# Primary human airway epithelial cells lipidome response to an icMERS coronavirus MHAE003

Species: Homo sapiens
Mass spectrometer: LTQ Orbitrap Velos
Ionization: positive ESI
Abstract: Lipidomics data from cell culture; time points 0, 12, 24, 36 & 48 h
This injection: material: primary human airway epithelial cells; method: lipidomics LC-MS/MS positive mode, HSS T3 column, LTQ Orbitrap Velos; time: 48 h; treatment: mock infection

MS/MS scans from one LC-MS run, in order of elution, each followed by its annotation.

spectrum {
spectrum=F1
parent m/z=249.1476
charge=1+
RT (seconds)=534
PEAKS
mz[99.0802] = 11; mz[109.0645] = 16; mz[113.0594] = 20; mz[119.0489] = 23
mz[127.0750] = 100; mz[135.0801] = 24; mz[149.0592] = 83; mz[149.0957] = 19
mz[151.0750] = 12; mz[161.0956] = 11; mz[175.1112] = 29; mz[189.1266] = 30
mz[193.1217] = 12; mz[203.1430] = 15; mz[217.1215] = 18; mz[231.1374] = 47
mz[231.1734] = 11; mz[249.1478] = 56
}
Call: Ion formula C15H21O3+; adduct and structure open. (p = 1.00).
Assigned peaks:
  m/z 99.0802 C6H11O+
  m/z 109.0645 C7H9O+
  m/z 113.0594 C6H9O2+
  m/z 119.0489 C8H7O+
  m/z 127.0750 C7H11O2+
  m/z 135.0801 C9H11O+
  m/z 149.0592 C9H9O2+
  m/z 149.0957 C10H13O+
  m/z 151.0750 C9H11O2+ (C6H10O lost)
  m/z 161.0956 C11H13O+ (C4H8O2 lost)
  m/z 175.1112 C12H15O+ (C3H6O2 lost)
  m/z 189.1266 C13H17O+ (C2H4O2 lost)
  m/z 193.1217 C12H17O2+ (C3H4O lost)
  m/z 203.1430 C14H19O+ (CH2O2 lost)
  m/z 217.1215 C14H17O2+ (CH4O lost)
  m/z 231.1374 C15H19O2+ (H2O lost)
  m/z 249.1478 C15H21O3+ (precursor)

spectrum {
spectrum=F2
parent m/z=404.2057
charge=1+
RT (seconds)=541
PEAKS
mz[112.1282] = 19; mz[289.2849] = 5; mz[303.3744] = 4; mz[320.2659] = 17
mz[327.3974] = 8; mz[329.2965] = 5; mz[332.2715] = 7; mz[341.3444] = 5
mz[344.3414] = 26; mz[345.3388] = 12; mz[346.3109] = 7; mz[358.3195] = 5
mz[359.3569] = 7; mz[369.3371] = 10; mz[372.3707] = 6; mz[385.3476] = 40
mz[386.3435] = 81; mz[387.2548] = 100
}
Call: Unknown.

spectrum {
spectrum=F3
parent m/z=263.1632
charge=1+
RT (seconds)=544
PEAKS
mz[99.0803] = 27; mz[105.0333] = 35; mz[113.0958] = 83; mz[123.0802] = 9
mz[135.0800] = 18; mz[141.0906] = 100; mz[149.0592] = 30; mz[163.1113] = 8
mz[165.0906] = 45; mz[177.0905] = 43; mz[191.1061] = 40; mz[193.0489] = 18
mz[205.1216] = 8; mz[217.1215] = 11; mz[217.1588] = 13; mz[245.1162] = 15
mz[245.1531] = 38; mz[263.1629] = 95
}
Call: Ion C16H23O3+, likely [M+H]+ of C16H22O3; structure open. (p = 0.95).
Assigned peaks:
  m/z 99.0803 C6H11O+
  m/z 105.0333 C7H5O+
  m/z 113.0958 C7H13O+
  m/z 123.0802 C8H11O+
  m/z 135.0800 C9H11O+
  m/z 141.0906 C8H13O2+
  m/z 149.0592 C9H9O2+
  m/z 163.1113 C11H15O+
  m/z 165.0906 C10H13O2+ (C6H10O lost)
  m/z 177.0905 C11H13O2+ (C5H10O lost)
  m/z 191.1061 C12H15O2+ (C4H8O lost)
  m/z 205.1216 C13H17O2+ (C3H6O lost)
  m/z 217.1215 C14H17O2+ (C2H6O lost)
  m/z 217.1588 C15H21O+ (CH2O2 lost)
  m/z 245.1531 C16H21O2+ (H2O lost)
  m/z 263.1629 C16H23O3+ (precursor)

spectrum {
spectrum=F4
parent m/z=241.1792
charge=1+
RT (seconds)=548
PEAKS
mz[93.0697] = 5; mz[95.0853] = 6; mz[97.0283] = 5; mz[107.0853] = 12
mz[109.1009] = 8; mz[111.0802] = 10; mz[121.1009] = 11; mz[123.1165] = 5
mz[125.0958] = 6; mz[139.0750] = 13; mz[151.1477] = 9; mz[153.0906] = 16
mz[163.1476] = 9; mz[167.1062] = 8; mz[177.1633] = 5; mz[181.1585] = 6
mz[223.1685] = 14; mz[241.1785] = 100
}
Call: Ion formula C14H25O3+; adduct and structure open. (p = 1.00).
Assigned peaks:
  m/z 93.0697 C7H9+
  m/z 95.0853 C7H11+
  m/z 97.0283 C5H5O2+
  m/z 107.0853 C8H11+
  m/z 109.1009 C8H13+
  m/z 111.0802 C7H11O+
  m/z 121.1009 C9H13+
  m/z 123.1165 C9H15+
  m/z 125.0958 C8H13O+
  m/z 139.0750 C8H11O2+
  m/z 151.1477 C11H19+ (C3H6O3 lost)
  m/z 153.0906 C9H13O2+ (C5H12O lost)
  m/z 163.1476 C12H19+ (C2H6O3 lost)
  m/z 167.1062 C10H15O2+ (C4H10O lost)
  m/z 177.1633 C13H21+ (CH2O2 + H2O lost)
  m/z 181.1585 C12H21O+ (C2H4O2 lost)
  m/z 223.1685 C14H23O2+ (H2O lost)
  m/z 241.1785 C14H25O3+ (precursor)

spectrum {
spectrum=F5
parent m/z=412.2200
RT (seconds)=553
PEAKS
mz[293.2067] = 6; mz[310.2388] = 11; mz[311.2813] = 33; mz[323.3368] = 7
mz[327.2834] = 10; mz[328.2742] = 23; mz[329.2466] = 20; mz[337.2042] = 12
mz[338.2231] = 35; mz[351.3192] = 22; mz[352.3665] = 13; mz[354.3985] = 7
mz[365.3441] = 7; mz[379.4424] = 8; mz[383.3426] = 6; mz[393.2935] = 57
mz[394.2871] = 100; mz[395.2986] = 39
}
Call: Not annotated.

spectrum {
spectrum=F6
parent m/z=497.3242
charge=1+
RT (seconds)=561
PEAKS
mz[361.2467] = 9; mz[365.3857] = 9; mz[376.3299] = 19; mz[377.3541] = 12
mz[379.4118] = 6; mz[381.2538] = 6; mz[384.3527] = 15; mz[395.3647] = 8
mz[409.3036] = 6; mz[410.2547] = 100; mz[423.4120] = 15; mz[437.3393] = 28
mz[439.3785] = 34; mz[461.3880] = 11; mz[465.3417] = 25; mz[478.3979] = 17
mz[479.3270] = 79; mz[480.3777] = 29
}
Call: No annotation.

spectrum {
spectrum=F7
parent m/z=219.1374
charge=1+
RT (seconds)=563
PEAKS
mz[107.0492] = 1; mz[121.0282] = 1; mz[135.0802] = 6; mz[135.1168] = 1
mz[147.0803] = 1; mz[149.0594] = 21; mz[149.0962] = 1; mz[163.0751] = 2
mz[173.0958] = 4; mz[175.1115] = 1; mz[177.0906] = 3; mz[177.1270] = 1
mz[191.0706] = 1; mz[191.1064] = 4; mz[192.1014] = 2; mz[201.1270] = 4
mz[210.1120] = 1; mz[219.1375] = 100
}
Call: Ion formula C14H19O2+; adduct and structure open. (p = 1.00).
Assigned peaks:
  m/z 107.0492 C7H7O+
  m/z 121.0282 C7H5O2+ (C7H14 lost)
  m/z 135.0802 C9H11O+ (C5H8O lost)
  m/z 135.1168 C10H15+ (C4H4O2 lost)
  m/z 147.0803 C10H11O+ (C4H8O lost)
  m/z 149.0594 C9H9O2+ (C5H10 lost)
  m/z 149.0962 C10H13O+ (C4H6O lost)
  m/z 163.0751 C10H11O2+ (C4H8 lost)
  m/z 173.0958 C12H13O+ (C2H6O lost)
  m/z 175.1115 C12H15O+ (C2H4O lost)
  m/z 177.0906 C11H13O2+ (C3H6 lost)
  m/z 177.1270 C12H17O+ (C2H2O lost)
  m/z 191.1064 C12H15O2+ (C2H4 lost)
  m/z 201.1270 C14H17O+ (H2O lost)
  m/z 219.1375 C14H19O2+ (precursor)

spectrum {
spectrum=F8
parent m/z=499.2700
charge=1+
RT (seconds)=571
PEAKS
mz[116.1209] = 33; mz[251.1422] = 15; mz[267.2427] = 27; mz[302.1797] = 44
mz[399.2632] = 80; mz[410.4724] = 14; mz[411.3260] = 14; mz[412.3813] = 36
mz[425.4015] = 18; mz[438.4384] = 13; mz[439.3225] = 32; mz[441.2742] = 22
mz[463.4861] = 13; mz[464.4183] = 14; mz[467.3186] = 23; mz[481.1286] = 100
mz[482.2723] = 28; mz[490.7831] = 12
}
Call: Not annotated.

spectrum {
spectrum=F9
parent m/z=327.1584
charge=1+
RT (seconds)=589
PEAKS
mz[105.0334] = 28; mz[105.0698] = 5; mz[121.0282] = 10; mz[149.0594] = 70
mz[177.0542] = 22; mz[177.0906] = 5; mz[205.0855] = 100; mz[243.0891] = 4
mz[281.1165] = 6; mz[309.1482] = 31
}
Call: Ion formula C20H23O4+; adduct and structure open. (p = 1.00).
Assigned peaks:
  m/z 105.0334 C7H5O+
  m/z 105.0698 C8H9+
  m/z 121.0282 C7H5O2+
  m/z 149.0594 C9H9O2+
  m/z 177.0542 C10H9O3+
  m/z 177.0906 C11H13O2+
  m/z 205.0855 C12H13O3+
  m/z 281.1165 C18H17O3+ (C2H6O lost)
  m/z 309.1482 C20H21O3+ (H2O lost)

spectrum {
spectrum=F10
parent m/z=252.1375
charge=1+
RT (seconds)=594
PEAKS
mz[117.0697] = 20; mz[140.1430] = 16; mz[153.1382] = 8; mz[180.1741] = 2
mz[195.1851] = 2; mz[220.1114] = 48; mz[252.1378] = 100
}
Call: Ion formula C17H18NO+; adduct and structure open. (p = 1.00).
Assigned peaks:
  m/z 117.0697 C9H9+
  m/z 220.1114 C16H14N+ (CH4O lost)
  m/z 252.1378 C17H18NO+ (precursor)

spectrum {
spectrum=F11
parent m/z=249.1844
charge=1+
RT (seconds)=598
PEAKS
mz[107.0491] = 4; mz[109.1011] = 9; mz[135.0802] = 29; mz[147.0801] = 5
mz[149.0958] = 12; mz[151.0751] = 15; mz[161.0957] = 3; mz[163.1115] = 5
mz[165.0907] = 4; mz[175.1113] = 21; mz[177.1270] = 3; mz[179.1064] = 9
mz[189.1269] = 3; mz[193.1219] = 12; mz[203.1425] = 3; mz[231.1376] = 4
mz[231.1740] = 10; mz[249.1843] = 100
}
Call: Ion formula C16H25O2+; adduct and structure open. (p = 1.00).
Assigned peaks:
  m/z 107.0491 C7H7O+
  m/z 109.1011 C8H13+
  m/z 135.0802 C9H11O+
  m/z 147.0801 C10H11O+
  m/z 149.0958 C10H13O+
  m/z 151.0751 C9H11O2+ (C7H14 lost)
  m/z 161.0957 C11H13O+ (C5H12O lost)
  m/z 163.1115 C11H15O+ (C5H10O lost)
  m/z 165.0907 C10H13O2+ (C6H12 lost)
  m/z 175.1113 C12H15O+ (C4H10O lost)
  m/z 177.1270 C12H17O+ (C4H8O lost)
  m/z 179.1064 C11H15O2+ (C5H10 lost)
  m/z 189.1269 C13H17O+ (C3H8O lost)
  m/z 193.1219 C12H17O2+ (C4H8 lost)
  m/z 203.1425 C14H19O+ (C2H6O lost)
  m/z 231.1740 C16H23O+ (H2O lost)
  m/z 249.1843 C16H25O2+ (precursor)

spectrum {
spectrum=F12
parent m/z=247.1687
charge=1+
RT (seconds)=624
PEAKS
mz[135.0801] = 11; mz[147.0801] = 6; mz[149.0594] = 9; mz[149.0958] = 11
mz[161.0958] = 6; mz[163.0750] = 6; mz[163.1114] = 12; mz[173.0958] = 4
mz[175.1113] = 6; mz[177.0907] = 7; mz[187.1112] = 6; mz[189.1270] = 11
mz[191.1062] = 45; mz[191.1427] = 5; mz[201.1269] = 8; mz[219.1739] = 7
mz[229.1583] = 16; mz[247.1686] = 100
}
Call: Ion C16H23O2+, likely [M+H]+ of C16H22O2; structure open. (p = 0.74).
Assigned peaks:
  m/z 135.0801 C9H11O+
  m/z 147.0801 C10H11O+
  m/z 149.0594 C9H9O2+ (C7H14 lost)
  m/z 149.0958 C10H13O+ (C6H10O lost)
  m/z 161.0958 C11H13O+ (C5H10O lost)
  m/z 163.0750 C10H11O2+ (C6H12 lost)
  m/z 163.1114 C11H15O+ (C5H8O lost)
  m/z 173.0958 C12H13O+ (C4H10O lost)
  m/z 175.1113 C12H15O+ (C4H8O lost)
  m/z 177.0907 C11H13O2+ (C5H10 lost)
  m/z 187.1112 C13H15O+ (C3H8O lost)
  m/z 189.1270 C13H17O+ (C3H6O lost)
  m/z 191.1062 C12H15O2+ (C4H8 lost)
  m/z 191.1427 C13H19O+ (C3H4O lost)
  m/z 201.1269 C14H17O+ (C2H6O lost)
  m/z 219.1739 C15H23O+ (CO lost)
  m/z 229.1583 C16H21O+ (H2O lost)
  m/z 247.1686 C16H23O2+ (precursor)

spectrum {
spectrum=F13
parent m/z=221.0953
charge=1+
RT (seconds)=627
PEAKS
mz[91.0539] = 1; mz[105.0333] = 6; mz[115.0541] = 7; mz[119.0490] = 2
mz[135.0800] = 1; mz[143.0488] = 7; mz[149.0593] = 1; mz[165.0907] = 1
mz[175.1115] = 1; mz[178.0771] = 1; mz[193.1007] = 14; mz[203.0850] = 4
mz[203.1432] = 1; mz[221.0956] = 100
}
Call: Ion formula C16H13O+; adduct and structure open. (p = 1.00).
Assigned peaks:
  m/z 91.0539 C7H7+
  m/z 105.0333 C7H5O+
  m/z 115.0541 C9H7+
  m/z 119.0490 C8H7O+
  m/z 143.0488 C10H7O+ (C6H6 lost)
  m/z 193.1007 C15H13+ (CO lost)
  m/z 203.0850 C16H11+ (H2O lost)
  m/z 221.0956 C16H13O+ (precursor)

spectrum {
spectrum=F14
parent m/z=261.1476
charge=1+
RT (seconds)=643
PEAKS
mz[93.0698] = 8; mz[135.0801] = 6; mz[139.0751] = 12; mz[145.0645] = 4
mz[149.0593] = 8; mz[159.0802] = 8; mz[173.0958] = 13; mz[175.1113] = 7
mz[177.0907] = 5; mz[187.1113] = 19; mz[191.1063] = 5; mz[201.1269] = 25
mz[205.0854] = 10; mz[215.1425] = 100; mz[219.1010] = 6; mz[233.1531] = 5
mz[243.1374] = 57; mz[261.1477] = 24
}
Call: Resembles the [M+H-H2O]+ spectrum of parthenolide (C=C1C(=O)OC2C1CCC(C)=CCCC1(C)OC21, m/z 231.1380); the precursor differs by +CH2O. That gives C16H21O3+. The link is tentative.
Assigned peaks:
  m/z 93.0698 C7H9+
  m/z 135.0801 C9H11O+
  m/z 149.0593 C9H9O2+
  m/z 159.0802 C11H11O+
  m/z 173.0958 C12H13O+ (C4H8O2 lost)
  m/z 175.1113 C12H15O+ (C4H6O2 lost)
  m/z 177.0907 C11H13O2+ (C5H8O lost)
  m/z 187.1113 C13H15O+ (C3H6O2 lost)
  m/z 191.1063 C12H15O2+ (C4H6O lost)
  m/z 201.1269 C14H17O+ (C2H4O2 lost)
  m/z 205.0854 C12H13O3+ (C4H8 lost)
  m/z 215.1425 C15H19O+ (CH2O2 lost)
  m/z 219.1010 C13H15O3+ (C3H6 lost)
  m/z 233.1531 C15H21O2+ (CO lost)
  m/z 243.1374 C16H19O2+ (H2O lost)
  m/z 261.1477 C16H21O3+ (precursor)

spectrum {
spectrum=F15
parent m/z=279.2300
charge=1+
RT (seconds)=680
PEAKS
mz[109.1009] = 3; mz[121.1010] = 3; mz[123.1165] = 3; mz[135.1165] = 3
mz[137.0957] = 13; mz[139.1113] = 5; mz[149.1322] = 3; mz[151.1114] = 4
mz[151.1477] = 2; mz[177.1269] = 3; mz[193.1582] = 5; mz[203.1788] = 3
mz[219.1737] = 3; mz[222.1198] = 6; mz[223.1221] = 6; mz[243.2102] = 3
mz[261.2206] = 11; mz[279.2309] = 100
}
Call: Ion formula C18H31O2+; adduct and structure open. (p = 1.00).
Assigned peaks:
  m/z 109.1009 C8H13+
  m/z 121.1010 C9H13+
  m/z 123.1165 C9H15+
  m/z 135.1165 C10H15+
  m/z 137.0957 C9H13O+
  m/z 139.1113 C9H15O+
  m/z 149.1322 C11H17+
  m/z 151.1114 C10H15O+
  m/z 151.1477 C11H19+
  m/z 177.1269 C12H17O+
  m/z 193.1582 C13H21O+ (C5H10O lost)
  m/z 203.1788 C15H23+ (C3H8O2 lost)
  m/z 219.1737 C15H23O+ (C3H8O lost)
  m/z 243.2102 C18H27+ (2 H2O lost)
  m/z 261.2206 C18H29O+ (H2O lost)
  m/z 279.2309 C18H31O2+ (precursor)

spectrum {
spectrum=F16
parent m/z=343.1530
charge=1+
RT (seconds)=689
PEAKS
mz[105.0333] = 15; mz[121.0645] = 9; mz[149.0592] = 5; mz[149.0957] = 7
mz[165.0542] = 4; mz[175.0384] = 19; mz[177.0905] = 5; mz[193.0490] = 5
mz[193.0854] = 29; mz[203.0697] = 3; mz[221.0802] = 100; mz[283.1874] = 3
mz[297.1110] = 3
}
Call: Ion C20H23O5+, likely [M+H]+ of C20H22O5; structure open. (p = 0.95).
Assigned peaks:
  m/z 105.0333 C7H5O+
  m/z 121.0645 C8H9O+
  m/z 149.0592 C9H9O2+
  m/z 149.0957 C10H13O+
  m/z 165.0542 C9H9O3+
  m/z 175.0384 C10H7O3+
  m/z 177.0905 C11H13O2+
  m/z 193.0490 C10H9O4+
  m/z 193.0854 C11H13O3+
  m/z 221.0802 C12H13O4+

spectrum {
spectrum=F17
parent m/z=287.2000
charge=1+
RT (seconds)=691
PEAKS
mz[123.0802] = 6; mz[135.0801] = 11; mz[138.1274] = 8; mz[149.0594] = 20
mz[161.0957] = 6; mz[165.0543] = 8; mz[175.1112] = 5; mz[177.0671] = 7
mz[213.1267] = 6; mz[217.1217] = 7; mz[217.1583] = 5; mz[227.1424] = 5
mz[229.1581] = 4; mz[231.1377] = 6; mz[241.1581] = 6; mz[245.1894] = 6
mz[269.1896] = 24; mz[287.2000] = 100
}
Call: Ion formula C19H27O2+; adduct and structure open. (p = 1.00).
Assigned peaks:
  m/z 123.0802 C8H11O+
  m/z 135.0801 C9H11O+
  m/z 149.0594 C9H9O2+
  m/z 161.0957 C11H13O+
  m/z 175.1112 C12H15O+
  m/z 213.1267 C15H17O+ (C4H10O lost)
  m/z 217.1217 C14H17O2+ (C5H10 lost)
  m/z 217.1583 C15H21O+ (C4H6O lost)
  m/z 227.1424 C16H19O+ (C3H8O lost)
  m/z 229.1581 C16H21O+ (C3H6O lost)
  m/z 231.1377 C15H19O2+ (C4H8 lost)
  m/z 241.1581 C17H21O+ (C2H6O lost)
  m/z 245.1894 C17H25O+ (C2H2O lost)
  m/z 269.1896 C19H25O+ (H2O lost)
  m/z 287.2000 C19H27O2+ (precursor)

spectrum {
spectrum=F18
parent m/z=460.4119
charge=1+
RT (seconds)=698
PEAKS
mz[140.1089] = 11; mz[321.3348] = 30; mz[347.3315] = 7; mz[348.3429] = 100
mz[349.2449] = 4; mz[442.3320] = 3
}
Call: No confident match or formula.

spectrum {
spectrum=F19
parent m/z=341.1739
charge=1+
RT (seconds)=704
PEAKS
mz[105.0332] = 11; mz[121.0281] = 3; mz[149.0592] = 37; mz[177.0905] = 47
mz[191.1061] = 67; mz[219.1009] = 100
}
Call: Ion formula C21H25O4+; adduct and structure open. (p = 1.00).
Assigned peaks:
  m/z 105.0332 C7H5O+
  m/z 149.0592 C9H9O2+
  m/z 177.0905 C11H13O2+
  m/z 191.1061 C12H15O2+
  m/z 219.1009 C13H15O3+

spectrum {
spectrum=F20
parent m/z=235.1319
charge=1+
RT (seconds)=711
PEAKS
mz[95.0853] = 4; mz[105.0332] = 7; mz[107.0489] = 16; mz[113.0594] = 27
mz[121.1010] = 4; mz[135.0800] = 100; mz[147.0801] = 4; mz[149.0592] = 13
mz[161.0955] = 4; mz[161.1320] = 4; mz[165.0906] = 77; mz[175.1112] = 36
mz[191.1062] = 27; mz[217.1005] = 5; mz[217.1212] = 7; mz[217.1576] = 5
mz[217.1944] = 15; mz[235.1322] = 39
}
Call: Ion formula C14H19O3+; adduct and structure open. (p = 0.99).
Assigned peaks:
  m/z 105.0332 C7H5O+
  m/z 107.0489 C7H7O+
  m/z 113.0594 C6H9O2+
  m/z 135.0800 C9H11O+
  m/z 149.0592 C9H9O2+ (C5H10O lost)
  m/z 161.1320 C12H17+ (C2H2O3 lost)
  m/z 165.0906 C10H13O2+ (C4H6O lost)
  m/z 175.1112 C12H15O+ (C2H4O2 lost)
  m/z 191.1062 C12H15O2+ (C2H4O lost)
  m/z 217.1212 C14H17O2+ (H2O lost)
  m/z 235.1322 C14H19O3+ (precursor)
